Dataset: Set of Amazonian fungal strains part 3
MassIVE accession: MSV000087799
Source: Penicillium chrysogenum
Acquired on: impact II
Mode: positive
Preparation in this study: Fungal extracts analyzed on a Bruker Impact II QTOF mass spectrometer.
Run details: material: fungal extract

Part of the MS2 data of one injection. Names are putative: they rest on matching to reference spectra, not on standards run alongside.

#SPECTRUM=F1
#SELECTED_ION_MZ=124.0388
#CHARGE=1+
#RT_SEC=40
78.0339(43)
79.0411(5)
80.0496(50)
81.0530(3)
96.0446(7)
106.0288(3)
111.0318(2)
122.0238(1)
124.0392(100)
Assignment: nicotinic acid, C6H5NO2, [M+H]+, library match (level 2). SMILES O=C(O)c1cccnc1 The spectrum does not separate it from Isonicotinic acid (O=C(O)c1ccncc1).

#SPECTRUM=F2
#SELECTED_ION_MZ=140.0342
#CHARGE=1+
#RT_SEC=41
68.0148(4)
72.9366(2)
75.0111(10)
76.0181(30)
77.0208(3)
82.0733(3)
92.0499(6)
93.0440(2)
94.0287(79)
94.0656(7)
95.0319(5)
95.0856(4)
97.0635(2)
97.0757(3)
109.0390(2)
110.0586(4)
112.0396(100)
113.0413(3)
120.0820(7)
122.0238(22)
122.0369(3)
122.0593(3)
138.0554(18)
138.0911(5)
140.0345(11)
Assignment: Likely formula C6H5NO3 ([M+H]+, ion C6H6NO3+). Class: Pyridines and derivatives.

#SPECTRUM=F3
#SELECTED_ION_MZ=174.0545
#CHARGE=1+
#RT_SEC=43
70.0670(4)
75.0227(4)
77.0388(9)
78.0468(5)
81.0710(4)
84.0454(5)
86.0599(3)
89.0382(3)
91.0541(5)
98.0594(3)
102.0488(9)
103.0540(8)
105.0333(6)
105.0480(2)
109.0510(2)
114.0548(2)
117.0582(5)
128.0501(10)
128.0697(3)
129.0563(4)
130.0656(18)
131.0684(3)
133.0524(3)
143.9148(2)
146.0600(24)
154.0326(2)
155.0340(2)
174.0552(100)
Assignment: Peaks explained: 146.0600 C9H8NO+, 130.0656 C9H8N+. Composition C10H8NO2+; not identified further.

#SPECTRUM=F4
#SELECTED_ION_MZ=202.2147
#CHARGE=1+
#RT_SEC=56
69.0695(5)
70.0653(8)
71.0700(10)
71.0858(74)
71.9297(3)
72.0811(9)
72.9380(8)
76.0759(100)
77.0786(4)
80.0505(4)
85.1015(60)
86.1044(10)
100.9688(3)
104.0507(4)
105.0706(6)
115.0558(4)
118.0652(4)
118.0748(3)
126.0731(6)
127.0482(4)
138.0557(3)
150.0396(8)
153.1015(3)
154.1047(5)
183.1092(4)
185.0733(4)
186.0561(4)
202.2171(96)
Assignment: Peaks explained: 85.1015 C6H13+, 76.0759 C3H10NO+, 72.0811 C4H10N+, 71.0858 C5H11+, 70.0653 C4H8N+, 69.0695 C5H9+. Likely formula C12H27NO ([M+H]+, ion C12H28NO+).

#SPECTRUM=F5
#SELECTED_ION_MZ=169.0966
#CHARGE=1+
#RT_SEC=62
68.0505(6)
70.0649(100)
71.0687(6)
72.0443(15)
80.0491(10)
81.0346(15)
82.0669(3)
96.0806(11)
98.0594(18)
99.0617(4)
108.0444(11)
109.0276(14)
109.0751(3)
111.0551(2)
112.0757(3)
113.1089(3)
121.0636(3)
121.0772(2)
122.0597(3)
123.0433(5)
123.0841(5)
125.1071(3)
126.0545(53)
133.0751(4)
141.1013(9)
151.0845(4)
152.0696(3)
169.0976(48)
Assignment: Composition C8H13N2O2+; not identified further.

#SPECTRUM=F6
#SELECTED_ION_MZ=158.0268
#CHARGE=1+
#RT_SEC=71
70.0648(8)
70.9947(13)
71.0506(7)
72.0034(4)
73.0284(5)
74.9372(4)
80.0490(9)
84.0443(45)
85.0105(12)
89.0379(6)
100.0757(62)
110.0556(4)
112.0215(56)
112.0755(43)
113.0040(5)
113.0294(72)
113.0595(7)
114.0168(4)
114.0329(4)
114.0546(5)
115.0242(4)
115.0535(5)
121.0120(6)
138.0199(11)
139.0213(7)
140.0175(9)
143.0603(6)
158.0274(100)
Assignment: Likely formula C6H7NO2S ([M+H]+, ion C6H8NO2S+).
Possible structures for C6H7NO2S [M+H]+ (probability): Cc1ncsc1CC(=O)O: 0.42; something else: 0.58

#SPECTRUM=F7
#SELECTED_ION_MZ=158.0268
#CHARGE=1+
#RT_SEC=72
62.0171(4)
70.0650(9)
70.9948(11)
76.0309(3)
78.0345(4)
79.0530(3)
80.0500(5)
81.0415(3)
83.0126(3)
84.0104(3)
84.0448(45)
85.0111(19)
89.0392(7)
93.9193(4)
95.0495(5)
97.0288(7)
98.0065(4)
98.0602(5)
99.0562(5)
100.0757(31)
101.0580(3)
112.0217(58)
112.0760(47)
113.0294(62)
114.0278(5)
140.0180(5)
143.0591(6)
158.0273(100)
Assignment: Likely formula C6H7NO2S ([M+H]+, ion C6H8NO2S+).
Possible structures for C6H7NO2S [M+H]+ (probability): Cc1ncsc1CC(=O)O: 0.42; something else: 0.58

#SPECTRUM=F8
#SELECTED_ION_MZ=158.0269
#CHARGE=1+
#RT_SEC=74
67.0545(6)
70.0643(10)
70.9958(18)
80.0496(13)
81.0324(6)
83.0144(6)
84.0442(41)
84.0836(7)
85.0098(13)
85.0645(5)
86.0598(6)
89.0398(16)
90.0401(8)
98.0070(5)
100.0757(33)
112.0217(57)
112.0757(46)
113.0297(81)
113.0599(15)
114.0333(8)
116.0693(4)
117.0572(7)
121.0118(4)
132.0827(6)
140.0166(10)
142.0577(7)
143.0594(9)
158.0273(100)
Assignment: Likely formula C6H7NO2S ([M+H]+, ion C6H8NO2S+).
Possible structures for C6H7NO2S [M+H]+ (probability): Cc1ncsc1CC(=O)O: 0.42; something else: 0.58

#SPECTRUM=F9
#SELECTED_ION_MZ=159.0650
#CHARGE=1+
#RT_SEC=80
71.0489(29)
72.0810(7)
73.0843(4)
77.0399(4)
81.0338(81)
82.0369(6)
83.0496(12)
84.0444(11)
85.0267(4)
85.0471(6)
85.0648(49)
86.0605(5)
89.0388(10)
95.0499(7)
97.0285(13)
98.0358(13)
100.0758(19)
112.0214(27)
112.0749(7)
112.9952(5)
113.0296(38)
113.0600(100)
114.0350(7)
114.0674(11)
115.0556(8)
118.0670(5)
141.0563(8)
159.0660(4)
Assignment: Fragment formulas: 113.0600 C6H9O2+, 85.0648 C5H9O+, 81.0338 C5H5O+. Likely formula C7H10O4 ([M+H]+, ion C7H11O4+).
Possible structures for C7H10O4 [M+H]+ (probability): 3-hydroxy-4-methoxy-2-methyl-2,3-dihydropyran-6-one, COC1=CC(=O)OC(C)C1O: 0.10; 2-(2-hydroxyethyl)-3-methoxy-2H-furan-5-one, COC1=CC(=O)OC1CCO: 0.05; something else: 0.85

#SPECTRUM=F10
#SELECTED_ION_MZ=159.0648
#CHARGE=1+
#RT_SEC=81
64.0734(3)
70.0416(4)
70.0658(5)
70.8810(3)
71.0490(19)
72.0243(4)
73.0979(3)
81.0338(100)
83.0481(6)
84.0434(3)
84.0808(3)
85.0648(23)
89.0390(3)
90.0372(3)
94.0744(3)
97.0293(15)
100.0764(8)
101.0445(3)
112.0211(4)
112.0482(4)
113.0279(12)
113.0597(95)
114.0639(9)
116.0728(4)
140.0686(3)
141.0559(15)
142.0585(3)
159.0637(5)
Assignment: Likely formula C7H10O4 ([M+H]+, ion C7H11O4+).
Possible structures for C7H10O4 [M+H]+ (probability): 3-hydroxy-4-methoxy-2-methyl-2,3-dihydropyran-6-one, COC1=CC(=O)OC(C)C1O: 0.10; 2-(2-hydroxyethyl)-3-methoxy-2H-furan-5-one, COC1=CC(=O)OC1CCO: 0.05; something else: 0.85

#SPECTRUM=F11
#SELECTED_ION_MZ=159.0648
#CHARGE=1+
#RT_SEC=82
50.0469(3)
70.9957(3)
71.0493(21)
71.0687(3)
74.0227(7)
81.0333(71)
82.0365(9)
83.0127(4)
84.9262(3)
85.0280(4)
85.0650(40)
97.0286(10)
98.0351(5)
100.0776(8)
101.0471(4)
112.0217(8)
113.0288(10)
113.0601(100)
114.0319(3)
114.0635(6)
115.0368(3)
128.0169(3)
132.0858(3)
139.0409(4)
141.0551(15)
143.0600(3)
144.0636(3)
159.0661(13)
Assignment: Likely formula C7H10O4 ([M+H]+, ion C7H11O4+).
Possible structures for C7H10O4 [M+H]+ (probability): 3-hydroxy-4-methoxy-2-methyl-2,3-dihydropyran-6-one, COC1=CC(=O)OC(C)C1O: 0.10; 2-(2-hydroxyethyl)-3-methoxy-2H-furan-5-one, COC1=CC(=O)OC1CCO: 0.05; something else: 0.85

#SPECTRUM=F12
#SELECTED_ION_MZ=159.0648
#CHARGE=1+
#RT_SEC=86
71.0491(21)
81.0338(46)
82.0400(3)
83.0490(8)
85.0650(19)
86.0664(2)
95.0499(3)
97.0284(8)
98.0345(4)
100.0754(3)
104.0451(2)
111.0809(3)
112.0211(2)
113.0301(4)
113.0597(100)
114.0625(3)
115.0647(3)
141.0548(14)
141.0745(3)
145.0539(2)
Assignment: Fragment formulas: 113.0597 C6H9O2+, 85.0650 C5H9O+, 81.0338 C5H5O+, 71.0491 C4H7O+. Composition C7H11O4+; not identified further.

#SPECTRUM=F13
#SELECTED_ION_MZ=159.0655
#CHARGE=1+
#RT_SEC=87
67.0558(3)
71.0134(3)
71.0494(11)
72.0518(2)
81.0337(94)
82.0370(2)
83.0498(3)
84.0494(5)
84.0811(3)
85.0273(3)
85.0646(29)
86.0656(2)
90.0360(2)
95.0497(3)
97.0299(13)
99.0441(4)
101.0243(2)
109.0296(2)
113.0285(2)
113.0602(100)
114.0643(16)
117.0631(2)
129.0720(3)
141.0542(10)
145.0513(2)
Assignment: Composition C7H11O4+; not identified further.

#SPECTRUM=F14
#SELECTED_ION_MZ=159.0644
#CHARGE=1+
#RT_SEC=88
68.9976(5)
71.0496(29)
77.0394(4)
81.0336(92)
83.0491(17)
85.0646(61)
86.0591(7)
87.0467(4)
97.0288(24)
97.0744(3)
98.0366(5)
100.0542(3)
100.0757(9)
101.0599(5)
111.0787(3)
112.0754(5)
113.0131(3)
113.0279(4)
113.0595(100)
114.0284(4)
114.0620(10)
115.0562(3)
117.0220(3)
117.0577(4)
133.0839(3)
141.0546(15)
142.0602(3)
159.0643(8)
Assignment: Likely formula C7H10O4 ([M+H]+, ion C7H11O4+).
Possible structures for C7H10O4 [M+H]+ (probability): 3-hydroxy-4-methoxy-2-methyl-2,3-dihydropyran-6-one, COC1=CC(=O)OC(C)C1O: 0.10; 2-(2-hydroxyethyl)-3-methoxy-2H-furan-5-one, COC1=CC(=O)OC1CCO: 0.05; something else: 0.85

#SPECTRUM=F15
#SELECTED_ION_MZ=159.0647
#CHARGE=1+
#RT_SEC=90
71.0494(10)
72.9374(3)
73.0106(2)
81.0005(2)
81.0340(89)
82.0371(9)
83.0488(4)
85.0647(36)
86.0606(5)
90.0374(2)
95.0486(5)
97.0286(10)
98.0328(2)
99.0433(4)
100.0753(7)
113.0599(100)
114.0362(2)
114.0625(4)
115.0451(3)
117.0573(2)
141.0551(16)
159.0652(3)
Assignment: Peaks explained: 113.0599 C6H9O2+, 85.0647 C5H9O+, 81.0340 C5H5O+. Composition C7H11O4+; not identified further.

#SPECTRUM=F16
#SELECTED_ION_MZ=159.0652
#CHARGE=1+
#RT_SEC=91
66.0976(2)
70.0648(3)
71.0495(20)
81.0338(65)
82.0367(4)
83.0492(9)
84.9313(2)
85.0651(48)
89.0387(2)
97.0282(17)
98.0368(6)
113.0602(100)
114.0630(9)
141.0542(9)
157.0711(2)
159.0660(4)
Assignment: Likely formula C7H10O4 ([M+H]+, ion C7H11O4+).
Possible structures for C7H10O4 [M+H]+ (probability): 3-hydroxy-4-methoxy-2-methyl-2,3-dihydropyran-6-one, COC1=CC(=O)OC(C)C1O: 0.10; 2-(2-hydroxyethyl)-3-methoxy-2H-furan-5-one, COC1=CC(=O)OC1CCO: 0.05; something else: 0.85

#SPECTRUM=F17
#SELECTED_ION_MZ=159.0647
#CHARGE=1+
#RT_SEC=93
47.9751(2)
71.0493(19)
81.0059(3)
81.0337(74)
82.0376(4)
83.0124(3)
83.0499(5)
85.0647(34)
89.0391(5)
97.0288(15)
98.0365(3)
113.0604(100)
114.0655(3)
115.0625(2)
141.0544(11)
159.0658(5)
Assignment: Likely formula C7H10O4 ([M+H]+, ion C7H11O4+).
Possible structures for C7H10O4 [M+H]+ (probability): 3-hydroxy-4-methoxy-2-methyl-2,3-dihydropyran-6-one, COC1=CC(=O)OC(C)C1O: 0.10; 2-(2-hydroxyethyl)-3-methoxy-2H-furan-5-one, COC1=CC(=O)OC1CCO: 0.05; something else: 0.85

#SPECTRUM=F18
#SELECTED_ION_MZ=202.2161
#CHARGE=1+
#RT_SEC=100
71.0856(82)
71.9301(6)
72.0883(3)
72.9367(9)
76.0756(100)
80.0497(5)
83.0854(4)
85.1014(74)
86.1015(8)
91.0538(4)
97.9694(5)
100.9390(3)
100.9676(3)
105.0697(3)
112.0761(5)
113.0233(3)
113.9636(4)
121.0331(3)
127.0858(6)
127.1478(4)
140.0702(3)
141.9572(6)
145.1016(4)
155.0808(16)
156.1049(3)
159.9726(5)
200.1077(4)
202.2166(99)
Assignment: Likely formula C12H27NO ([M+H]+, ion C12H28NO+).

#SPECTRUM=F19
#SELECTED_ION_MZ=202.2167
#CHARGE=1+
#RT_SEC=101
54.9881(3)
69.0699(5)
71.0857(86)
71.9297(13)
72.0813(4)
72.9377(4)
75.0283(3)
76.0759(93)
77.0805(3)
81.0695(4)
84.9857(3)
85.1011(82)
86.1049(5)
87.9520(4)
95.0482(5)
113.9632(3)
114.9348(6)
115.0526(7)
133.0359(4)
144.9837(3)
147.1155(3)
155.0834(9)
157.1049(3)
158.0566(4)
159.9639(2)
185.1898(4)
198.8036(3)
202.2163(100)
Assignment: Fragment formulas: 85.1011 C6H13+, 76.0759 C3H10NO+, 71.0857 C5H11+. Likely formula C12H27NO ([M+H]+, ion C12H28NO+).

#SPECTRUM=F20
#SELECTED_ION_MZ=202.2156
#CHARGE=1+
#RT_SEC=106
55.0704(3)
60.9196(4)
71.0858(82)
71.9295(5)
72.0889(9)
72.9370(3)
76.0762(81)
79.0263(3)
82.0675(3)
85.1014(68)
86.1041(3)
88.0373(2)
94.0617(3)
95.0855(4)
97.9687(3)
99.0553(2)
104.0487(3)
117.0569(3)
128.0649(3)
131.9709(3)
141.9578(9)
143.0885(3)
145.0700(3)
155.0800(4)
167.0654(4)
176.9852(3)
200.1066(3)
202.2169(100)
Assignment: Likely formula C12H27NO ([M+H]+, ion C12H28NO+).

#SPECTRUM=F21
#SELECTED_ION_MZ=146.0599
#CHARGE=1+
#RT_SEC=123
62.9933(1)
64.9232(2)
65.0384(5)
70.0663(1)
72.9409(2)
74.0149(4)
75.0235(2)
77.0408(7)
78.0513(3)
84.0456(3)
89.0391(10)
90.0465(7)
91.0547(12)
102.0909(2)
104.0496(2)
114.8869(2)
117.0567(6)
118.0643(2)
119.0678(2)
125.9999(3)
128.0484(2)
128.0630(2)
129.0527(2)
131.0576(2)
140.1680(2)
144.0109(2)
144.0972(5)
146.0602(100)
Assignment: Peaks explained: 118.0643 C8H8N+, 104.0496 C7H6N+, 91.0547 C7H7+, 89.0391 C7H5+, 65.0384 C5H5+. Composition C9H8NO+; not identified further.

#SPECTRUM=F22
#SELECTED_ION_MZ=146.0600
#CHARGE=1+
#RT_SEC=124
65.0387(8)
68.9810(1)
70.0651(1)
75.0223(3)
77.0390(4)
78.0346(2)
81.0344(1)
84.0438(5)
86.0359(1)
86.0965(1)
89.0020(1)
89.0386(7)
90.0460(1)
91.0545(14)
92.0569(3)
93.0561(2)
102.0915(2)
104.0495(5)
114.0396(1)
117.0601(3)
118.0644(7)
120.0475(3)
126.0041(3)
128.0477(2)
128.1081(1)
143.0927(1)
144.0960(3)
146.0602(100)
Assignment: Composition C9H8NO+; not identified further.
